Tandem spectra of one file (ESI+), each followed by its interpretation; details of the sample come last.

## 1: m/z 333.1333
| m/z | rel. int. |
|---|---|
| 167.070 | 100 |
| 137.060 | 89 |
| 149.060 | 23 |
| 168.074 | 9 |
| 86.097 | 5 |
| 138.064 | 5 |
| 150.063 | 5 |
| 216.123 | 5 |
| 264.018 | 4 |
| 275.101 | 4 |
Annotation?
Composition C18H21O6+; not identified further. Confidence 1.00. Elutes at 2.0 min.
Peak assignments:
167.070 = C9H11O3+
149.060 = C9H9O2+
137.060 = C8H9O2+

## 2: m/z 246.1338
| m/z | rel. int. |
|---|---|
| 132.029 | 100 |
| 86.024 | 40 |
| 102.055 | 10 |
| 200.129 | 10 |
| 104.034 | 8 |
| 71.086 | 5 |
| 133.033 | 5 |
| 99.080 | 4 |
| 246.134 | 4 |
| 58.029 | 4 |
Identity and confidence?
Likely formula C11H19NO5 ([M+H]+, ion C11H20NO5+). Confidence 0.98. Elutes at 2.0 min.
Peak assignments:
246.134 = C11H20NO5+ precursor
200.129 = C10H18NO3+
132.029 = C4H6NO4+
104.034 = C3H6NO3+
102.055 = C4H8NO2+
99.080 = C6H11O+
86.024 = C3H4NO2+
71.086 = C5H11+
Chance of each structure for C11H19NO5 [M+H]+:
CCCCCC(=O)CC(NCC(=O)O)C(=O)O (in silico) 20%
something else 80%

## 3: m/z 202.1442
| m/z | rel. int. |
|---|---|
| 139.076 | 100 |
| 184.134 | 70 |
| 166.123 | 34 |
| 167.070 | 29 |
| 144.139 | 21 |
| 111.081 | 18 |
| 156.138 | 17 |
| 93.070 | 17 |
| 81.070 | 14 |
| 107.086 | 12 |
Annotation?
Composition C10H20NO3+; not identified further. Confidence 0.99. Elutes at 2.1 min.
Peak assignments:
184.134 = C10H18NO2+
166.123 = C10H16NO+
156.138 = C9H18NO+
139.076 = C8H11O2+
111.081 = C7H11O+
107.086 = C8H11+
93.070 = C7H9+
81.070 = C6H9+

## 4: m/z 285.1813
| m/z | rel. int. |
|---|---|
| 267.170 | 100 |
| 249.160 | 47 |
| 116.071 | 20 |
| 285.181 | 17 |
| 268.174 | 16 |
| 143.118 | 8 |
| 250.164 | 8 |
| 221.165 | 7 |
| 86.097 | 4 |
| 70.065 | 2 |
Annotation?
Best ion formula, uncertain: C14H25N2O4+. Confidence 0.82. Elutes at 2.1 min.
Peak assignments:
285.181 = C14H25N2O4+ precursor
267.170 = C14H23N2O3+
249.160 = C14H21N2O2+
221.165 = C13H21N2O+
143.118 = C7H15N2O+
116.071 = C5H10NO2+

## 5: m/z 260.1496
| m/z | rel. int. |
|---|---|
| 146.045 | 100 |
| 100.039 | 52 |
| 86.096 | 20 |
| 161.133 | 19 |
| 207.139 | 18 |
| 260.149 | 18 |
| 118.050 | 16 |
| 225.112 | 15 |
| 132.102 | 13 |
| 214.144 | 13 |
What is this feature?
Likely formula C12H21NO5 ([M+H]+, ion C12H22NO5+). Class: Carboxylic acids and derivatives. Confidence 0.92. Elutes at 2.1 min.
Peak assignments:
260.149 = C12H22NO5+ precursor
225.112 = C12H17O4+
214.144 = C11H20NO3+
146.045 = C5H8NO4+
132.102 = C6H14NO2+
118.050 = C4H8NO3+
100.039 = C4H6NO2+
86.096 = C5H12N+

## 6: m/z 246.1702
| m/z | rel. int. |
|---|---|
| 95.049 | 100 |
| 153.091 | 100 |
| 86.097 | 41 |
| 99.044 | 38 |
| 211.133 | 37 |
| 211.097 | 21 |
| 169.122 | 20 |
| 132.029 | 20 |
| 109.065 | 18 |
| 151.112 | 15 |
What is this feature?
Composition C12H24NO4+; not identified further. Confidence 1.00. Elutes at 2.1 min.
Peak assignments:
211.133 = C12H19O3+
169.122 = C10H17O2+
153.091 = C9H13O2+
151.112 = C10H15O+
109.065 = C7H9O+
99.044 = C5H7O2+
95.049 = C6H7O+

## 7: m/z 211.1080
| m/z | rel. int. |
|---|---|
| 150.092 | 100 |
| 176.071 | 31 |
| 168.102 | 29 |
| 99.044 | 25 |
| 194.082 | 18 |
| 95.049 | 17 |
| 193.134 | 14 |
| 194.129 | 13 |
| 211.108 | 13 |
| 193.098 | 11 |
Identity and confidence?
Likely formula C10H14N2O3 ([M+H]+, ion C10H15N2O3+). Confidence 0.92. Elutes at 2.1 min.
Peak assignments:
211.108 = C10H15N2O3+ precursor
194.082 = C10H12NO3+
193.098 = C10H13N2O2+
176.071 = C10H10NO2+
168.102 = C9H14NO2+
150.092 = C9H12NO+
99.044 = C5H7O2+
95.049 = C6H7O+

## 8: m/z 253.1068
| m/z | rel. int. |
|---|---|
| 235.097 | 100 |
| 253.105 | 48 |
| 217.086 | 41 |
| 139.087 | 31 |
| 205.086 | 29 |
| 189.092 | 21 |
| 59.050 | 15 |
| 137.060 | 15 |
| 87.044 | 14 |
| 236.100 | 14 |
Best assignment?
Likely formula C13H16O5 ([M+H]+, ion C13H17O5+). Confidence 0.94. Elutes at 2.2 min.
Peak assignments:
253.105 = C13H17O5+ precursor
235.097 = C13H15O4+
217.086 = C13H13O3+
205.086 = C12H13O3+
189.092 = C12H13O2+
137.060 = C8H9O2+
87.044 = C4H7O2+
59.050 = C3H7O+

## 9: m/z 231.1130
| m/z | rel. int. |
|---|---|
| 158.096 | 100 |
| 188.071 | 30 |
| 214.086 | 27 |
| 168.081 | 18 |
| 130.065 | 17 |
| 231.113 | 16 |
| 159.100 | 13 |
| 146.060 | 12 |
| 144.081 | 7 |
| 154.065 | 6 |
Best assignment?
Tetrahydroharman-3-carboxylic acid, C13H14N2O2, [M+H]+, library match (level 2). SMILES CC1NC(C(=O)O)Cc2c1[nH]c1ccccc21 Regioisomers cannot be ruled out by MS2. Elutes at 2.2 min.
Peak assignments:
231.113 = C13H15N2O2+ precursor
214.086 = C13H12NO2+
188.071 = C11H10NO2+
168.081 = C12H10N+
158.096 = C11H12N+
154.065 = C11H8N+
146.060 = C9H8NO+
144.081 = C10H10N+
130.065 = C9H8N+ indolylmethyl (quinolinium)

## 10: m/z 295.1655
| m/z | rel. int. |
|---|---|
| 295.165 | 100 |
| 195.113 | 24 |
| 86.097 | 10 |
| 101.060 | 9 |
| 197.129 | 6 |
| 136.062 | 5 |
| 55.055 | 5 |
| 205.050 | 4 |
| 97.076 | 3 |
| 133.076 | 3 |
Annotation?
Composition C15H23N2O4+; not identified further. Confidence 1.00. Elutes at 2.2 min.
Peak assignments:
295.165 = C15H23N2O4+ precursor
197.129 = C10H17N2O2+
195.113 = C10H15N2O2+
133.076 = C8H9N2+
101.060 = C5H9O2+
97.076 = C5H9N2+
86.097 = C5H12N+
55.055 = C4H7+

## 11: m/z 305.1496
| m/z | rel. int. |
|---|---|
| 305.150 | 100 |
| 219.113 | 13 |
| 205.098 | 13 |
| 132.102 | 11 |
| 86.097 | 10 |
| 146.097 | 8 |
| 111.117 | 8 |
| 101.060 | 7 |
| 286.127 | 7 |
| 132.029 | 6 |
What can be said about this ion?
Best ion formula, uncertain: C16H21N2O4+. Confidence 0.69. Elutes at 2.2 min.
Peak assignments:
305.150 = C16H21N2O4+ precursor
219.113 = C12H15N2O2+
205.098 = C11H13N2O2+
146.097 = C10H12N+
132.102 = C6H14NO2+
132.029 = C4H6NO4+
111.117 = C8H15+
101.060 = C5H9O2+
86.097 = C5H12N+

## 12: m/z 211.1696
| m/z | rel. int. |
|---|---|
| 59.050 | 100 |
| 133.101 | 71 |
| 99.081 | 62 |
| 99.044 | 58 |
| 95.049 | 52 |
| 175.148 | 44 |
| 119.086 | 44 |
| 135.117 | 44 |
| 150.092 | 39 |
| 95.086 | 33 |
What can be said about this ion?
Likely formula C13H22O2 ([M+H]+, ion C13H23O2+). Confidence 0.98. Elutes at 2.2 min.
Peak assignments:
175.148 = C13H19+
135.117 = C10H15+
133.101 = C10H13+
99.081 = C6H11O+
99.044 = C5H7O2+
95.086 = C7H11+
95.049 = C6H7O+
59.050 = C3H7O+

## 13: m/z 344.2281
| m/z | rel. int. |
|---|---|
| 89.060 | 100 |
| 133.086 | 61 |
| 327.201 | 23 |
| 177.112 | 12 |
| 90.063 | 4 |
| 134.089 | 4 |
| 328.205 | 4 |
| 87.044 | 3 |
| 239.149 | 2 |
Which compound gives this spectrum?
[M+NH4]+ of C14H30O8: heptaethylene glycol, OCCOCCOCCOCCOCCOCCOCCO. Confidence 0.96. Elutes at 2.2 min.
Peak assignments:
327.201 = C14H31O8+
177.112 = C8H17O4+ (*CCOCCOCCOCCO)
133.086 = C6H13O3+ (*CCOCCOCCO)
89.060 = C4H9O2+ (*CCOCCO)
Chance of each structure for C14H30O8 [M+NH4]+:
heptaethylene glycol, OCCOCCOCCOCCOCCOCCOCCO 96%
something else 4%

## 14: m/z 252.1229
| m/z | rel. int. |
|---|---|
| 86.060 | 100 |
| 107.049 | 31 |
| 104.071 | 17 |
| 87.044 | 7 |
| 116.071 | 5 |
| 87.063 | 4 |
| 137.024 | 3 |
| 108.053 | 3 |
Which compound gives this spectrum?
Likely formula C13H17NO4 ([M+H]+, ion C13H18NO4+). Confidence 0.97. Elutes at 2.2 min.
Peak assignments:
116.071 = C5H10NO2+
107.049 = C7H7O+
104.071 = C4H10NO2+
87.044 = C4H7O2+
86.060 = C4H8NO+
Chance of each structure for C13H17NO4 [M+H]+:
O=C(O)CCCNC(=O)CCc1ccc(O)cc1 (in silico) 21%
something else 79%

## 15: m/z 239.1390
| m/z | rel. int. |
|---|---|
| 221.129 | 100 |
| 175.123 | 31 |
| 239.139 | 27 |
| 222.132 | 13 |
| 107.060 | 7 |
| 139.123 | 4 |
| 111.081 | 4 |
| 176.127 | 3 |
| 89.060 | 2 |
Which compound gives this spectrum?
Likely formula C12H18N2O3 ([M+H]+, ion C12H19N2O3+). Confidence 0.97. Elutes at 2.2 min.
Peak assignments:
239.139 = C12H19N2O3+ precursor
221.129 = C12H17N2O2+
175.123 = C11H15N2+
139.123 = C8H15N2+
107.060 = C6H7N2+

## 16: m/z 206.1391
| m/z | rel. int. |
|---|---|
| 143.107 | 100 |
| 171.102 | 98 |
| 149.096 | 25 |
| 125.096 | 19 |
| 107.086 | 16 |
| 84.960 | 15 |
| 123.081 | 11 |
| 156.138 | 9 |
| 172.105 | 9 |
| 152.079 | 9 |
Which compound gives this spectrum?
Likely formula C9H16O4 ([M+NH4]+, ion C9H20NO4+). Confidence 0.96. Elutes at 2.3 min.
Peak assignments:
171.102 = C9H15O3+
143.107 = C8H15O2+
125.096 = C8H13O+
123.081 = C8H11O+
107.086 = C8H11+

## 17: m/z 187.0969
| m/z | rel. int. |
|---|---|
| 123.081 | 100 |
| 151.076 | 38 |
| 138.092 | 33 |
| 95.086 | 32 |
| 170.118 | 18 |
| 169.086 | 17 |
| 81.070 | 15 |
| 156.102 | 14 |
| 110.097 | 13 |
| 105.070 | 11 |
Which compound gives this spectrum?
Likely formula C9H14O4 ([M+H]+, ion C9H15O4+). Confidence 0.93. Elutes at 2.3 min.
Peak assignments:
169.086 = C9H13O3+
151.076 = C9H11O2+
123.081 = C8H11O+
105.070 = C8H9+
95.086 = C7H11+
81.070 = C6H9+

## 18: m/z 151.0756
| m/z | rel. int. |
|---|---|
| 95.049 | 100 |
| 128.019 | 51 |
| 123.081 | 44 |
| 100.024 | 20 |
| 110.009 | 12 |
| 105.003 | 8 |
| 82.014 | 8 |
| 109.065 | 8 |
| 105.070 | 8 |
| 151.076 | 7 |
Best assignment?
Composition C9H11O2+; not identified further. Confidence 0.96. Elutes at 2.3 min.
Peak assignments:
151.076 = C9H11O2+ precursor
123.081 = C8H11O+
109.065 = C7H9O+
105.070 = C8H9+
95.049 = C6H7O+

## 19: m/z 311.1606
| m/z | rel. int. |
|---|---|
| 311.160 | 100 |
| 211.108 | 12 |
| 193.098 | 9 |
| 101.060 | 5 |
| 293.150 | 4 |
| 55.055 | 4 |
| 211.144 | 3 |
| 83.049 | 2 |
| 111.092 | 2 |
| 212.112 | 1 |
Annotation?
Best ion formula, uncertain: C15H23N2O5+. Confidence 0.68. Elutes at 2.3 min.
Peak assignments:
311.160 = C15H23N2O5+ precursor
293.150 = C15H21N2O4+
211.144 = C11H19N2O2+
211.108 = C10H15N2O3+
193.098 = C10H13N2O2+
111.092 = C6H11N2+
101.060 = C5H9O2+
83.049 = C5H7O+
55.055 = C4H7+
Chance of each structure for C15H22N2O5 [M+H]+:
5-[[3-(4-carboxybutoxy)-2-pyridinyl]amino]pentanoic acid, O=C(O)CCCCNc1ncccc1OCCCCC(=O)O 31%
O=C(O)CCCCN(CCCCC(=O)O)c1ncccc1O (in silico) 3%
something else 66%

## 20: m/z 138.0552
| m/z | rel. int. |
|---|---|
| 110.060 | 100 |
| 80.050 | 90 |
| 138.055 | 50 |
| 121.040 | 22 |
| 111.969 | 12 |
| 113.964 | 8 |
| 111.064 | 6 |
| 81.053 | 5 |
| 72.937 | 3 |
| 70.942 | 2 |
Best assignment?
Composition C7H8NO2+; not identified further. Confidence 0.94. Elutes at 2.3 min.
Peak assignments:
138.055 = C7H8NO2+ precursor
110.060 = C6H8NO+
80.050 = C5H6N+

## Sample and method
Organism: Homo sapiens
Acquired on: Q Exactive
Study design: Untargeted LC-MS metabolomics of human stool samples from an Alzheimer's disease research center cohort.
Run details: material: stool
Dataset: U19 Stanford ADRC Samples
Accession: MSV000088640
